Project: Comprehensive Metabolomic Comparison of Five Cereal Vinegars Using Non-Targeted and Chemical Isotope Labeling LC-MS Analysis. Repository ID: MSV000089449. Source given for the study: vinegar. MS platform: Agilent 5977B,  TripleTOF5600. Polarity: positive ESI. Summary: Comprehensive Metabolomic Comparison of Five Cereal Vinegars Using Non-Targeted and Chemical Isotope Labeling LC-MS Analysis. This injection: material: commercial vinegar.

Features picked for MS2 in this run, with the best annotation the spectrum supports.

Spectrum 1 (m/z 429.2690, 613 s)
70.0674;0.128  72.0819;0.329(C4H10N+)  86.0974;0.445(C5H12N+)  116.0705;0.299(C5H10NO2+)  142.1256;0.133  158.1166;0.088  173.1209;0.110(C12H15N+•)  187.1466;0.181  194.0852;0.097  197.1295;1.000(C10H17N2O2+)
215.1346;0.732  241.1191;0.086(C11H17N2O4+)  283.0793;0.094  296.1949;0.718  309.0113;0.098  329.0756;0.227  411.2191;0.113  411.2549;0.085
Best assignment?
The ion is C20H37N4O6+. Estimated probability 0.97.

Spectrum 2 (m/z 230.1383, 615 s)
69.0725;0.079  71.0514;0.490  86.0984;0.477  99.0449;1.000(C5H7O2+)  132.1019;0.090(C6H14NO2+ loss of C5H6O2)  184.1317;0.042
Which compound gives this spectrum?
The ion is C11H20NO4+. This ion alone may not settle the call. Estimated probability 0.95.

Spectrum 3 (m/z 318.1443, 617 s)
72.0831;0.080  118.0661;0.068(C8H8N+)  128.0498;0.530(C9H6N+)  130.0631;0.074  132.0437;0.221(C8H6NO+)  145.0758;0.269(C9H9N2+)  146.0604;1.000(C9H8NO+)  156.0425;0.174(C7H8O4+•)  158.0581;0.062  158.0700;0.062
173.0713;0.333(C10H9N2O+)  201.0655;0.124(C11H9N2O2+)  227.1208;0.219  254.1276;0.189(C15H16N3O+ loss of CH2O2 + H2O)  255.1133;0.144(C15H15N2O2+ loss of CH5NO2)  272.1425;0.266  300.1232;0.089  300.1381;0.217
Best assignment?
C16H20N3O4+; most likely C16H19N3O4 as [M+H]+. No structure assigned. Estimated probability 0.86.

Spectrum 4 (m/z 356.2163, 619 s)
70.0663;0.666(C4H8N+)  112.0756;0.647(C6H10NO+)  138.0522;0.047  140.0710;1.000(C7H10NO2+)  149.0613;0.058  152.1078;0.085(C9H14NO+)  175.0790;0.053  211.1489;0.123(C16H19+)  239.1395;0.336(C12H19N2O3+)  252.1222;0.042(C13H18NO4+)
338.1163;0.068  338.1534;0.054  338.1952;0.064  356.2153;0.050(precursor)
What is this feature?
C17H30N3O5+; most likely C17H29N3O5 as [M+H]+. No structure assigned. Estimated probability 0.96.
Possible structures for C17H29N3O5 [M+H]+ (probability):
- CC(=O)N1CCCC1C(=O)NC(C(=O)NC(C(=O)O)C(C)C)C(C)C (in silico), p=0.15
- something else, p=0.85

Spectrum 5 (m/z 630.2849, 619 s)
129.0676;0.085  212.1044;0.067  222.0865;0.077(C10H12N3O3+)  223.0721;0.079  231.1108;0.067  240.0995;0.437  248.1339;0.070(C8H18N5O4+)  257.1232;0.086  263.1364;0.096  340.1587;0.056
351.1317;0.132  368.1542;1.000  453.1602;0.072(C19H25N4O9+)  487.2253;0.188  515.2046;0.265  515.2267;0.466  612.2279;0.121  630.2860;0.241(precursor)
Best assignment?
C29H40N7O9+; most likely C29H39N7O9 as [M+H]+. No structure assigned. Class: Polypeptides. Estimated probability 0.94.
Possible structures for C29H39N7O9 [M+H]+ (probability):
- NC(=O)CCC(NC(=O)C1CCC(=O)N1)C(=O)NC(CCC(N)=O)C(=O)NC(Cc1ccccc1)C(=O)N1CCCC1C(=O)O (in silico), p=0.21
- something else, p=0.79

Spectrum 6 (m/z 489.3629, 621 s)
72.0822;0.227  136.0762;0.053(C8H10NO+)  146.1169;0.497(C7H16NO2+)  171.1459;0.055  199.1141;0.053  213.1205;0.055(C5H17N4O5+)  229.1185;0.046(C10H17N2O4+)  245.1853;1.000(C12H25N2O3+)  471.2051;0.074
Annotation?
The ion is C24H49N4O6+. Class: Carboxylic acids and derivatives. Estimated probability 0.99.

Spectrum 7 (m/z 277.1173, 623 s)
103.0552;0.051(C8H7+)  105.0702;0.201(C8H9+)  117.0561;0.123  129.0726;0.091  130.0648;0.352(C9H8N+)  131.0714;0.144(C6H11O3+)  132.0804;1.000(C9H10N+)  146.0950;0.112  158.0955;0.174(C11H12N+)  160.0748;0.338(C10H10NO+)
163.0812;0.054  174.0898;0.066  178.0851;0.352  179.1092;0.045  186.0616;0.046  189.0535;0.081(C11H9O3+ loss of C3H8N2O)  231.1152;0.381  277.1165;0.091(precursor)
What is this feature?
C14H17N2O4+; most likely C14H16N2O4 as [M+H]+. No structure assigned. Estimated probability 0.94.
Possible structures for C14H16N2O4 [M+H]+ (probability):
- 2-(4-carbamoyl-2-oxopyrrolidin-1-yl)-3-phenylpropanoic acid, NC(=O)C1CC(=O)N(C(Cc2ccccc2)C(=O)O)C1, p=0.17
- something else, p=0.83

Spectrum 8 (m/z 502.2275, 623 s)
70.0666;0.199  84.0459;0.060  129.0653;0.070(C5H9N2O2+)  240.0997;0.078  263.1378;1.000  502.2286;0.083(precursor)
What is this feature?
C24H32N5O7+; most likely C24H31N5O7 as [M+H]+. No structure assigned. Class: Polypeptides. Estimated probability 0.98.
Possible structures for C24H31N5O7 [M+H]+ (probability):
- NC(=O)CCC(NC(=O)C1CCC(=O)N1)C(=O)N1CCCC1C(=O)NC(Cc1ccccc1)C(=O)O (in silico), p=0.17
- something else, p=0.83

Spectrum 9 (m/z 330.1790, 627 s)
127.0887;0.137  130.0643;0.128(C9H8N+)  143.0731;0.436(C10H9N+•)  144.0798;0.152(C10H10N+)  154.0702;0.071  155.0721;0.083  156.0788;0.101  157.0858;0.076(C8H13O3+)  158.0958;1.000(C11H12N+)  162.1019;0.091(C9H12N3+)
167.0706;0.146(C9H11O3+)  168.0828;0.278  170.0573;0.066(C6H8N3O3+)  170.1012;0.134  184.0723;0.104(C7H10N3O3+)  185.1061;0.159  196.0710;0.113(C8H10N3O3+)  313.1516;0.089
Which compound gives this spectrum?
C18H24N3O3+; most likely C18H23N3O3 as [M+H]+. No structure assigned. Estimated probability 0.98.
Possible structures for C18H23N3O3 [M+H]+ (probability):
- CC1NC(C(=O)NC(C(=O)O)C(C)C)Cc2c1[nH]c1ccccc21 (in silico), p=0.13
- something else, p=0.87

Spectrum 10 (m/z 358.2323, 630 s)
70.0667;0.359  86.0975;0.244(C5H12N+)  142.1237;0.101(C8H16NO+)  144.1018;1.000(C7H14NO2+)  187.1420;0.126  215.1398;0.092(C10H19N2O3+)  245.1515;0.115(C11H21N2O4+)
Which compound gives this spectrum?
C17H32N3O5+; most likely C17H31N3O5 as [M+H]+. No structure assigned. Class: Carboxylic acids and derivatives. Estimated probability 0.97.

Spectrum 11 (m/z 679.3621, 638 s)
70.0681;0.088  116.0713;0.778(C5H10NO2+)  197.1268;0.280(C8H15N5O+•)  225.1217;0.054  340.1853;1.000
What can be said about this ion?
The ion is C32H51N6O10+. Class: Polypeptides. Estimated probability 0.97.

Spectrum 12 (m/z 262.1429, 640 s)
55.9371;0.087  57.0730;0.117  69.0366;0.065  77.0389;0.256(C6H5+)  91.0565;0.111  95.0496;0.057(C6H7O+)  96.0454;1.000(C5H6NO+)  120.0844;0.064  152.0432;0.096  163.0741;0.099
176.0692;0.077  202.0735;0.110
What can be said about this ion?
C15H20NO3+; most likely C15H19NO3 as [M+H]+. No structure assigned. Estimated probability 0.91.
